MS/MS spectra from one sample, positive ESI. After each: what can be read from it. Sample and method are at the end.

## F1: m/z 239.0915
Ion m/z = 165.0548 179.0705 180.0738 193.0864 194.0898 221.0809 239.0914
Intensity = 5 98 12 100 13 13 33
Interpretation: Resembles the [M+H-H2O]+ spectrum of 3-hydroxy-4,6-nonadienoic acid (CCC=CC=CC(O)CC(=O)O, m/z 153.0910); the precursor differs by +C3H2O3. 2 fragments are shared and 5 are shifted. That gives C12H15O5+. The scaffold is a hypothesis. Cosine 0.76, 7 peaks. It comes off at 2.8 min.
Peak formulas, by exact mass: 165.0548: C9H9O3+ (loss of C3H6O2); 179.0705: C10H11O3+ (loss of C2H4O2); 193.0864: C11H13O3+ (loss of CH2O2); 221.0809: C12H13O4+ (loss of H2O); 239.0914: precursor

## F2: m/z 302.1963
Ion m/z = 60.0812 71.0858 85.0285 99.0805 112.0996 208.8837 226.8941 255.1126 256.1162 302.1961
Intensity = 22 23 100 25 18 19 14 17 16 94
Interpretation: Fragments are those of a acylcarnitine. Mass fits CAR 8:1;O, C15H27NO5, as [M+H]+. It comes off at 2.8 min.
Peak formulas, by exact mass: 60.0812: C3H10N+; 71.0858: C5H11+; 85.0285: C4H5O2+; 99.0805: C6H11O+; 302.1961: precursor

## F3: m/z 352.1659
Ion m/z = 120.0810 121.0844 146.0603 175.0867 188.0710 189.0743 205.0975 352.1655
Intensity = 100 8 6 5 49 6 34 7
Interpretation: [M+H]+ of H-phe-trp-oh (C20H21N3O3); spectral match. NC(Cc1ccccc1)C(=O)NC(Cc1c[nH]c2ccccc12)C(=O)O. Class: Organic acids and derivatives / Carboxylic acids and derivatives. It comes off at 2.8 min.
Peak formulas, by exact mass: 120.0810: C8H10N+ phenylalanine immonium; 146.0603: C9H8NO+; 175.0867: C10H11N2O+; 188.0710: C11H10NO2+ from *C(Cc1c[nH]c2ccccc12)C(=O)O; 205.0975: C11H13N2O2+ from *NC(Cc1c[nH]c2ccccc12)C(=O)O; 352.1655: precursor

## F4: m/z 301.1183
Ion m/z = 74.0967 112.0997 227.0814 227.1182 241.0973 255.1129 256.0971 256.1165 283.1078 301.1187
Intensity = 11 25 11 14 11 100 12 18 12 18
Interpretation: The ion is C16H17N2O4+. It comes off at 3.0 min.
Peak formulas, by exact mass: 227.0814: C13H11N2O2+ (loss of C3H6O2); 227.1182: C14H15N2O+ (loss of C2H2O3); 241.0973: C14H13N2O2+ (loss of C2H4O2); 255.1129: C15H15N2O2+ (loss of CH2O2); 256.0971: C15H14NO3+ (loss of CH3NO); 283.1078: C16H15N2O3+ (loss of H2O); 301.1187: precursor

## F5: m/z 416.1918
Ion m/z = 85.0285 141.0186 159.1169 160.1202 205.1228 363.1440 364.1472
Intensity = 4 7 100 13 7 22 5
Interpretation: Ion C19H30NO9+, likely [M+NH4]+ of C19H26O9; structure open. It comes off at 3.0 min.
Peak formulas, by exact mass: 85.0285: C4H5O2+; 141.0186: C6H5O4+; 159.1169: C12H15+; 205.1228: C13H17O2+; 363.1440: C19H23O7+ (loss of 2 H2O + NH3)

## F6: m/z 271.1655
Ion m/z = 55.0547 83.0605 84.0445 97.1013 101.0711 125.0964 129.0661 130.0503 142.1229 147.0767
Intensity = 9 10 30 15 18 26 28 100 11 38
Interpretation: Ion C13H23N2O4+, likely [M+H]+ of C13H22N2O4; structure open. Class: Carboxylic acids and derivatives. It comes off at 3.0 min.
Peak formulas, by exact mass: 55.0547: C4H7+; 83.0605: C4H7N2+; 84.0445: C4H6NO+; 97.1013: C7H13+; 101.0711: C4H9N2O+; 125.0964: C8H13O+; 129.0661: C5H9N2O2+; 130.0503: C5H8NO3+; 142.1229: C8H16NO+; 147.0767: C5H11N2O3+

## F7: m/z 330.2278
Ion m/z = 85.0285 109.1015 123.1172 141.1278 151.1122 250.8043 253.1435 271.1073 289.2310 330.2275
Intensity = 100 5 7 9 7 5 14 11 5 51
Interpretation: The ion is C17H32NO5+. Class: Fatty Acyls. It comes off at 3.1 min.
Peak formulas, by exact mass: 85.0285: C4H5O2+; 109.1015: C8H13+; 123.1172: C9H15+; 141.1278: C9H17O+; 151.1122: C10H15O+; 253.1435: C14H21O4+ (loss of C3H11NO); 330.2275: precursor

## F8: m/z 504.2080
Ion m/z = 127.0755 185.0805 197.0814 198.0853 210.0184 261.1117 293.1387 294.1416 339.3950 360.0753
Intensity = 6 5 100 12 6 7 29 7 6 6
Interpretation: Ion C22H34NO12+, likely [M+NH4]+ of C22H30O12; structure open. It comes off at 3.1 min.
Peak formulas, by exact mass: 127.0755: C7H11O2+; 185.0805: C9H13O4+; 197.0814: C10H13O4+; 261.1117: C15H17O4+; 293.1387: C16H21O5+

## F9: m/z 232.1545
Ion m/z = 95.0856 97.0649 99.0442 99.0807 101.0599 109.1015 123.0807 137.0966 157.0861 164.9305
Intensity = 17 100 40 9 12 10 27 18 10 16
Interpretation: The ion is C11H22NO4+. It comes off at 3.1 min.
Peak formulas, by exact mass: 95.0856: C7H11+; 97.0649: C6H9O+; 99.0442: C5H7O2+; 99.0807: C6H11O+; 101.0599: C5H9O2+; 109.1015: C8H13+; 123.0807: C8H11O+; 137.0966: C9H13O+ (loss of C2H9NO3); 157.0861: C8H13O3+ (loss of C3H9NO)

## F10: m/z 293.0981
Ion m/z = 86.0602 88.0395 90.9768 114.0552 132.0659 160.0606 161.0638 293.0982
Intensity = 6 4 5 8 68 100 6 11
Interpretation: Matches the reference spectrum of EDTA. Formula C10H16N2O8, ion [M+H]+, structure O=C(O)CN(CCN(CC(=O)O)CC(=O)O)CC(=O)O. Compound class: Carboxylic acids and derivatives. It comes off at 3.1 min.
Peak formulas, by exact mass: 86.0602: C4H8NO+; 88.0395: C3H6NO2+; 114.0552: C5H8NO2+; 132.0659: C5H10NO3+; 160.0606: C6H10NO4+ from *CCN(CC(=O)O)CC(=O)O; 293.0982: precursor

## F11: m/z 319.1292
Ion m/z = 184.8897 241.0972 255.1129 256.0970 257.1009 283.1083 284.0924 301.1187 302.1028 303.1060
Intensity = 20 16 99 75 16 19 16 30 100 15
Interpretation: Ion C16H19N2O5+, likely [M+H]+ of C16H18N2O5; structure open. It comes off at 3.1 min.
Chance of each structure for C16H18N2O5 [M+H]+: C=CC1=C(C)C(=O)NC1=CC1(O)NC(=O)C(CCC(=O)O)=C1C: 0.16; C=CC1=C(C)C(=O)NC1(O)C=C1NC(=O)C(CCC(=O)O)=C1C: 0.15; C=CC1=C(C)C(O)(C=C2NC(=O)C(CCC(=O)O)=C2C)NC1=O: 0.12; C=CC1=C(C)C(=CC2(O)NC(=O)C(CCC(=O)O)=C2C)NC1=O: 0.12; none of these: 0.45
Peak formulas, by exact mass: 241.0972: C14H13N2O2+ (loss of C2H6O3); 255.1129: C15H15N2O2+ (loss of CH2O2 + H2O); 256.0970: C15H14NO3+ (loss of CH5NO2); 283.1083: C16H15N2O3+ (loss of 2 H2O); 284.0924: C16H14NO4+ (loss of H2O + NH3); 301.1187: C16H17N2O4+ (loss of H2O); 302.1028: C16H16NO5+ (loss of NH3)

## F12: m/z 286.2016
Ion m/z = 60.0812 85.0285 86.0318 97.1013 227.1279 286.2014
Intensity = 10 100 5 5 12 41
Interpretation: The ion is C15H28NO4+. Class: Fatty Acyls. It comes off at 3.1 min.
Peak formulas, by exact mass: 60.0812: C3H10N+; 85.0285: C4H5O2+; 97.1013: C7H13+; 227.1279: C12H19O4+ (loss of C3H9N); 286.2014: precursor

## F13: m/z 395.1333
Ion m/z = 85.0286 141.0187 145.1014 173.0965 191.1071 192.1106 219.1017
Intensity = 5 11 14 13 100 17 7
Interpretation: The ion is C19H23O9+. It comes off at 3.1 min.
Chance of each structure for C19H24O10 [M+H-H2O]+: CC(Cc1ccc(C(C)C(=O)OC2OC(C(=O)O)C(O)C(O)C2O)cc1)C(=O)O: 0.30; none of these: 0.70
Peak formulas, by exact mass: 85.0286: C4H5O2+; 141.0187: C6H5O4+; 145.1014: C11H13+; 173.0965: C12H13O+; 191.1071: C12H15O2+; 219.1017: C13H15O3+

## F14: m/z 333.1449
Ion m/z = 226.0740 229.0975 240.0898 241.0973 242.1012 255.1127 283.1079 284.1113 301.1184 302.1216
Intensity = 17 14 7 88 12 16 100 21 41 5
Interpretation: Ion C17H21N2O5+, likely [M+H]+ of C17H20N2O5; structure open. It comes off at 3.2 min.
Peak formulas, by exact mass: 226.0740: C13H10N2O2+•; 229.0975: C13H13N2O2+; 241.0973: C14H13N2O2+ (loss of C3H8O3); 255.1127: C15H15N2O2+ (loss of C2H6O3); 283.1079: C16H15N2O3+ (loss of CH6O2); 301.1184: C16H17N2O4+ (loss of CH4O)

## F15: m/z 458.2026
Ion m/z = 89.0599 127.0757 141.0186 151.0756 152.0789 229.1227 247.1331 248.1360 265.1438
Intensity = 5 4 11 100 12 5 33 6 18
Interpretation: Ion C21H32NO10+, likely [M+NH4]+ of C21H28O10; structure open. Class: Organooxygen compounds. It comes off at 3.2 min.
Chance of each structure for C21H28O10 [M+NH4]+: gamma-CEHC glucuronide, Cc1c(OC2OC(C(=O)O)C(O)C(O)C2O)cc2c(c1C)OC(C)(CCC(=O)O)CC2: 0.45; none of these: 0.55
Peak formulas, by exact mass: 89.0599: C4H9O2+; 127.0757: C7H11O2+; 141.0186: C6H5O4+; 151.0756: C9H11O2+; 229.1227: C15H17O2+; 247.1331: C15H19O3+; 265.1438: C15H21O4+

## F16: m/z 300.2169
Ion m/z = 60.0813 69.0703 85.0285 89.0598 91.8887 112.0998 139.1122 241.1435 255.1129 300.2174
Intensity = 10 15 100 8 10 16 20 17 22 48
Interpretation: Lipid: CAR 9:1 (C16H29NO4, [M+H]+). It comes off at 3.4 min.
Peak formulas, by exact mass: 60.0813: C3H10N+; 69.0703: C5H9+; 85.0285: C4H5O2+; 139.1122: C9H15O+; 241.1435: C13H21O4+ (loss of C3H9N); 300.2174: precursor

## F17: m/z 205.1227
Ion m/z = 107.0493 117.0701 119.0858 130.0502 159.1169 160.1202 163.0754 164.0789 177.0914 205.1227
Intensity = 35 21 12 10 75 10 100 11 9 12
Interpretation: C13H18O3, seen as [M+H-H2O]+; assigned to 2-Hydroxyibuprofen, CC(C(=O)O)c1ccc(CC(C)(C)O)cc1. Class: Phenylpropanoic acids. It comes off at 3.4 min.
Chance of each structure for C13H18O3 [M+H-H2O]+: 2-Hydroxyibuprofen, CC(C(=O)O)c1ccc(CC(C)(C)O)cc1: 0.92; 1-Hydroxyibuprofen, CC(C(=O)O)c1ccc(C(O)C(C)C)cc1: 0.03; none of these: 0.05
Peak formulas, by exact mass: 107.0493: C7H7O+ (loss of C6H10O); 117.0701: C9H9+ (loss of C4H8O2); 119.0858: C9H11+ (loss of C4H6O2); 159.1169: C12H15+ (loss of CH2O2); 163.0754: C10H11O2+ (loss of C3H6); 177.0914: C11H13O2+ (loss of C2H4); 205.1227: precursor

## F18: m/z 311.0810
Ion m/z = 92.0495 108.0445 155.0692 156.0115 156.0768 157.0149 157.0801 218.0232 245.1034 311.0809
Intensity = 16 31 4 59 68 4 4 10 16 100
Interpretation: C12H14N4O4S, seen as [M+H]+. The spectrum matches Sulfadimethoxine, COc1cc(NS(=O)(=O)c2ccc(N)cc2)nc(OC)n1 (MSI level 2). The isomer Sulfadoxine (COc1ncnc(NS(=O)(=O)c2ccc(N)cc2)c1OC) fits about as well. Class: Benzene and substituted derivatives. It comes off at 3.4 min.
Peak formulas, by exact mass: 92.0495: C6H6N+; 108.0445: C6H6NO+; 156.0115: C6H6NO2S+; 156.0768: C6H10N3O2+; 218.0232: C6H8N3O4S+ (loss of C6H7N); 245.1034: C12H13N4O2+ (loss of H2O2S); 311.0809: precursor

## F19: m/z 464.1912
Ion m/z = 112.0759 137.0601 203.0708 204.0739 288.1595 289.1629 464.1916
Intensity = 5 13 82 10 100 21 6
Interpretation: Ion C23H30NO9+, likely [M+H]+ of C23H29NO9; structure open. Class: Organooxygen compounds. It comes off at 3.4 min.
Chance of each structure for C23H29NO9 [M+H]+: COc1cc(C=CC=CC(=O)N2CCCCC2)ccc1OC1OC(C(=O)O)C(O)C(O)C1O (in silico): 0.21; COc1ccc(C=CC=CC(=O)N2CCCCC2)cc1OC1OC(C(=O)O)C(O)C(O)C1O (in silico): 0.03; none of these: 0.76
Peak formulas, by exact mass: 112.0759: C6H10NO+; 137.0601: C8H9O2+; 203.0708: C12H11O3+; 288.1595: C17H22NO3+; 464.1916: precursor

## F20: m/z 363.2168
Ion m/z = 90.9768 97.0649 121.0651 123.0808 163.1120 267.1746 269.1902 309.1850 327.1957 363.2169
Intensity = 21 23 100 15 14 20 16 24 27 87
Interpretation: Putatively Hydrocortisone (C21H30O5, [M+H]+): CC12CCC(=O)C=C1CCC1C2C(O)CC2(C)C1CCC2(O)C(=O)CO. Class: Lipids and lipid-like molecules / Steroids and steroid derivatives. It comes off at 3.4 min.
Peak formulas, by exact mass: 97.0649: C6H9O+; 121.0651: C8H9O+; 123.0808: C8H11O+; 163.1120: C11H15O+; 267.1746: C19H23O+ (loss of C2H8O4); 269.1902: C19H25O+ (loss of C2H6O4); 309.1850: C21H25O2+ (loss of 3 H2O); 327.1957: C21H27O3+ (loss of 2 H2O); 363.2169: precursor

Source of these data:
Sample origin: Homo sapiens
Acquired on: Q Exactive
Study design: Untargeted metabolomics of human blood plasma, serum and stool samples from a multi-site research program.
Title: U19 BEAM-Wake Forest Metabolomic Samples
Tags: Serum, Plasma, Fecal
